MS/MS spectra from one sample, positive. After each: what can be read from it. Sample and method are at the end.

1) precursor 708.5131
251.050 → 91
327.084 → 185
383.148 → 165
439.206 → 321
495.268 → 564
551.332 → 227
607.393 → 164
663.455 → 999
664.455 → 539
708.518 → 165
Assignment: Not annotated. RT 9.7 min.

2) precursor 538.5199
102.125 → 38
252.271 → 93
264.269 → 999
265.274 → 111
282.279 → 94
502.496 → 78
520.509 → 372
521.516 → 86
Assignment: Lipid: Cer 18:1;O2/16:0 (C34H67NO3, [M+H]+). RT 9.5 min.
Annotated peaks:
520.509 C34H66NO2+
282.279 C18H36NO+
264.269 C18H34N+

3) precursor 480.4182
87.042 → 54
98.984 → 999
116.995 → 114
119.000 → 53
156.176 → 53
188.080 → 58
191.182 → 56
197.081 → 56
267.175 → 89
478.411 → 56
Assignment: Not annotated. RT 9.4 min.

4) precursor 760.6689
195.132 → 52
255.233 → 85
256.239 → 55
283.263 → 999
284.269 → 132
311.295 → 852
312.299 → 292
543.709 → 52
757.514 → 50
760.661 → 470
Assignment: No confident match or formula. RT 9.7 min.

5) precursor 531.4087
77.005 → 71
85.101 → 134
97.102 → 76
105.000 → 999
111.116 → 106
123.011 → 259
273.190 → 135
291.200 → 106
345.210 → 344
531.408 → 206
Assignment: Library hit: C(CC(=O)OCCCCCCCCCCCC)SCCC(=O)OCCCCCCC(O)CCCCC; C30H58O5S; [M+H]+. Branching and double-bond position are not determined by this spectrum. (Organic acids and derivatives / Carboxylic acids and derivatives). RT 8.7 min.
Annotated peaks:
531.408 C30H59O5S+ precursor
345.210 C18H33O4S+
291.200 C15H31O3S+
123.011 C3H7O3S+
111.116 C8H15+
105.000 C3H5O2S+
97.102 C7H13+
85.101 C6H13+
77.005 C2H5OS+

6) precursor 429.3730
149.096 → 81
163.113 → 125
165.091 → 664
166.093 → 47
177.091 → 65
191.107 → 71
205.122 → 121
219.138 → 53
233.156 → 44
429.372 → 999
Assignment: Ion formula C29H49O2+; adduct and structure open. Likely class: Prenol lipids. (p = 0.98). RT 8.6 min.
Annotated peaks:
429.372 C29H49O2+ precursor
219.138 C14H19O2+
205.122 C13H17O2+
191.107 C12H15O2+
177.091 C11H13O2+
165.091 C10H13O2+
149.096 C10H13O+

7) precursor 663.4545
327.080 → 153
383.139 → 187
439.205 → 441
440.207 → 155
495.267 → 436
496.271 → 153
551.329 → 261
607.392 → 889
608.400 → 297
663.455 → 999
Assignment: Level 2: Tris(2,4-di-tert-butylphenyl)phosphate | C42H63O4P | [M+H]+ | CC(C)(C)c1cc(C(C)(C)C)ccc1OP(=O)(Oc1ccc(C(C)(C)C)cc1C(C)(C)C)Oc1ccc(C(C)(C)C)cc1C(C)(C)C. (Organic phosphoric acids and derivatives) May be an in-source fragment of scan 1. RT 9.8 min.
Annotated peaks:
663.455 C42H64O4P+ precursor
608.400 C38H57O4P+•
607.392 C38H56O4P+
551.329 C34H48O4P+
495.267 C30H40O4P+

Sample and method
Source: Homo sapiens
Mass spectrometer: maXis
Extract: 90% ethanol
Material: feces (swab extract)
Dataset: AMG 500 09202016
Keywords: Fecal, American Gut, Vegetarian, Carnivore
